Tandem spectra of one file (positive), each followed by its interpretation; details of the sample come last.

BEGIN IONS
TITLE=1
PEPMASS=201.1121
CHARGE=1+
57.034 101 C3H5O+
79.054 35
81.070 999 C6H9+
99.080 55 C6H11O+
109.065 26
127.075 69 C7H11O2+ (loss of C3H6O2)
145.086 72
201.112 127 C10H17O4+ (precursor)
END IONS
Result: The ion is C10H17O4+. Confidence 1.00. tR 85 s.

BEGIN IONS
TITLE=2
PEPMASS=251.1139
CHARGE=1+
59.013 63 C2H3O2+
59.060 55 C2H7N2+
69.070 85 C5H9+
93.995 81
95.049 61 C6H7O+
97.065 196 C6H9O+
137.046 999 C5H5N4O+
212.154 69
251.115 311 C11H15N4O3+ (precursor)
END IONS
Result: Likely formula C11H14N4O3 ([M+H]+, ion C11H15N4O3+). Confidence 0.92. tR 105 s.
Possible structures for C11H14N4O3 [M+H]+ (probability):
- O=C(O)CCCCCn1cnc2c(=O)[nH]cnc21 (in silico) 18%
- Aristeromycin M, CC1CC(n2cnc3c(=O)[nH]cnc32)C(O)C1O 6%
- something else 76%

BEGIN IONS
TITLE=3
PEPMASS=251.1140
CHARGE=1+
69.070 78 C5H9+
97.065 102 C6H9O+
137.046 999 C5H5N4O+
175.061 41 C8H7N4O+ (loss of C3H8O2)
233.103 68 C11H13N4O2+ (loss of H2O)
251.114 582 C11H15N4O3+ (precursor)
END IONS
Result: Likely formula C11H14N4O3 ([M+H]+, ion C11H15N4O3+). Confidence 0.94. tR 81 s.
Possible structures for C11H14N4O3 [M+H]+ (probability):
- O=C(O)CCCCCn1cnc2c(=O)[nH]cnc21 (in silico) 18%
- Aristeromycin M, CC1CC(n2cnc3c(=O)[nH]cnc32)C(O)C1O 6%
- something else 76%

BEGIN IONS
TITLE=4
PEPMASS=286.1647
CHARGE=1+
70.065 51 C4H8N+
100.075 45 C5H10NO+
118.086 999 C5H12NO2+
128.071 277 C6H10NO2+
240.159 110 C13H22NO3+ (loss of CH2O2)
286.165 90 C14H24NO5+ (precursor)
END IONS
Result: Likely formula C14H23NO5 ([M+H]+, ion C14H24NO5+). Likely class: Carboxylic acids and derivatives. Confidence 0.81. tR 95 s.

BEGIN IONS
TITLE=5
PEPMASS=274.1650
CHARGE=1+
72.081 54 C4H10N+
111.044 63 C6H7O2+
115.131 42
118.050 54 C4H8NO3+
118.086 155 C5H12NO2+
136.112 46 C9H14N+
159.844 46
164.106 75 C10H14NO+
182.118 433 C10H16NO2+ (loss of C3H8O3)
185.919 47
200.127 67
202.076 50
228.160 999 C12H22NO3+ (loss of CH2O2)
265.308 49
274.164 191 C13H24NO5+ (precursor)
END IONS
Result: Likely formula C13H23NO5 ([M+H]+, ion C13H24NO5+). Likely class: Carboxylic acids and derivatives. Confidence 0.82. tR 115 s.

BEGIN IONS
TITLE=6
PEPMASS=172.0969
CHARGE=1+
57.070 24
59.049 27
68.050 82 C4H6N+
70.029 45 C3H4NO+
70.065 107 C4H8N+
72.081 41
81.070 37
82.066 20 C5H8N+ (loss of C3H6O3)
84.044 32 C4H6NO+ (loss of C4H8O2)
84.081 32
98.097 53 C6H12N+ (loss of C2H2O3)
107.950 22
108.081 61
116.071 46
125.961 26
126.091 999 C7H12NO+ (loss of CH2O2)
130.065 39
130.966 73
144.080 21
148.977 140
172.097 319 C8H14NO3+ (precursor)
END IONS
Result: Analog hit: 1-Methylpiperidine-2-carboxylic acid | CN1CCCCC1C(=O)O | [M+H]+ | delta +27.9949 | +CO. Formula C8H13NO3, [M+H]+. The link is tentative. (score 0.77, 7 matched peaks). tR 79 s.

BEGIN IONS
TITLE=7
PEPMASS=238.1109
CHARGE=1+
69.070 79 C5H9+
95.086 113 C7H11+
104.066 28
108.011 54 C2H6NO2S+
126.022 357 C2H8NO3S+
129.115 42
138.022 56 C3H8NO3S+
142.123 45 C8H16NO+ (loss of CH4O3S)
152.038 80 C4H10NO3S+ (loss of C5H10O)
156.139 54 C9H18NO+ (loss of H2O3S)
164.038 151 C5H10NO3S+ (loss of C4H10O)
178.053 35 C6H12NO3S+ (loss of C3H8O)
200.847 28
220.100 319 C9H18NO3S+ (loss of H2O)
238.111 999 C9H20NO4S+ (precursor)
END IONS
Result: Likely formula C9H19NO4S ([M+H]+, ion C9H20NO4S+). Likely class: Organic sulfonic acids and derivatives. Confidence 0.96. tR 95 s.

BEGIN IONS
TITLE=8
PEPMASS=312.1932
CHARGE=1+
62.970 43
73.924 47
90.912 56
91.075 63 C4H11O2+
94.065 46 C6H8N+
95.060 90 C5H7N2+
110.071 171 C5H8N3+
140.819 52
156.076 79 C6H10N3O2+
172.025 50
221.164 275 C13H21N2O+ (loss of C2H5NO3)
235.105 58
248.175 150 C14H22N3O+ (loss of CH2O2 + H2O)
266.186 421 C14H24N3O2+ (loss of CH2O2)
294.180 98
299.843 56
312.191 999 C15H26N3O4+ (precursor)
END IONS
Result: Likely formula C15H25N3O4 ([M+H]+, ion C15H26N3O4+). Likely class: Carboxylic acids and derivatives. Confidence 0.92. tR 103 s.
Possible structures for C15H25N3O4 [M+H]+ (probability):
- CCCCCC1OC(O)CC1n1cnc(CC(N)C(=O)O)c1 21%
- 3-hydroxynonanoyl histidine, CCCCCCC(O)CC(=O)NC(Cc1cnc[nH]1)C(=O)O (in silico) 4%
- something else 75%

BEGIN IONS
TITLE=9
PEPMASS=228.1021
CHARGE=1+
79.054 65 C6H7+
80.050 697 C5H6N+
97.028 77 C5H5O2+
98.060 72 C5H8NO+
103.054 355 C8H7+
107.049 288 C7H7O+
131.049 418 C9H7O+ (loss of C5H7NO)
228.102 999 C14H14NO2+ (precursor)
END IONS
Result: The ion is C14H14NO2+. Confidence 1.00. tR 87 s.

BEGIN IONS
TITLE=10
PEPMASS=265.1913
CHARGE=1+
55.055 39 C4H7+
55.944 29
69.070 37 C5H9+
81.070 48 C6H9+
95.085 45 C7H11+
97.101 34 C7H13+
109.076 222 C6H9N2+
109.102 44 C8H13+
113.960 38
120.081 683 C8H10N+
121.076 51 C7H9N2+
121.100 33
137.046 95
147.092 49 C9H11N2+
149.107 77 C9H13N2+
152.144 39 C10H18N+
173.811 35
198.061 39
247.180 117 C15H23N2O+ (loss of H2O)
247.240 47
265.191 999 C15H25N2O2+ (precursor)
END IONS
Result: The ion is C15H25N2O2+. Confidence 0.93. tR 86 s.

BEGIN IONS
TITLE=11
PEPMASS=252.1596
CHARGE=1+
67.055 54 C5H7+
69.070 310 C5H9+
70.065 116 C4H8N+
84.081 57 C5H10N+
93.070 153 C7H9+
95.086 179 C7H11+
97.065 145 C6H9O+
105.071 47
114.055 146 C5H8NO2+
116.071 171 C5H10NO2+
126.091 64 C7H12NO+
137.096 76 C9H13O+
139.111 64 C9H15O+
146.043 48
170.082 59
182.081 142 C9H12NO3+ (loss of C5H10)
183.088 48 C9H13NO3+•
206.117 107 C12H16NO2+ (loss of C2H6O)
252.159 999 C14H22NO3+ (precursor)
END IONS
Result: The ion is C14H22NO3+. Likely class: Carboxylic acids and derivatives. Confidence 0.98. tR 119 s.

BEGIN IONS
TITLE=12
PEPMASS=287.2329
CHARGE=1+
57.034 37 C3H5O+
60.081 42 C3H10N+
71.086 33 C5H11+
84.081 149 C5H10N+
99.080 52 C6H11O+
118.087 42 C5H12NO2+
130.086 215 C6H12NO2+
171.975 82
189.159 41 C9H21N2O2+ (loss of C6H10O)
228.159 66 C12H22NO3+ (loss of C3H9N)
277.889 38
280.842 39
287.233 999 C15H31N2O3+ (precursor)
END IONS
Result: The ion is C15H31N2O3+. Likely class: Carboxylic acids and derivatives. Confidence 1.00. tR 126 s.
Possible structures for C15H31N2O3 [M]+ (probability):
- CCCCCC(=O)NC(CCCC[N+](C)(C)C)C(=O)O (in silico) 12%
- something else 88%

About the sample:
Source given for the study: environmental samples
Acquired on: Q Exactive
Preparation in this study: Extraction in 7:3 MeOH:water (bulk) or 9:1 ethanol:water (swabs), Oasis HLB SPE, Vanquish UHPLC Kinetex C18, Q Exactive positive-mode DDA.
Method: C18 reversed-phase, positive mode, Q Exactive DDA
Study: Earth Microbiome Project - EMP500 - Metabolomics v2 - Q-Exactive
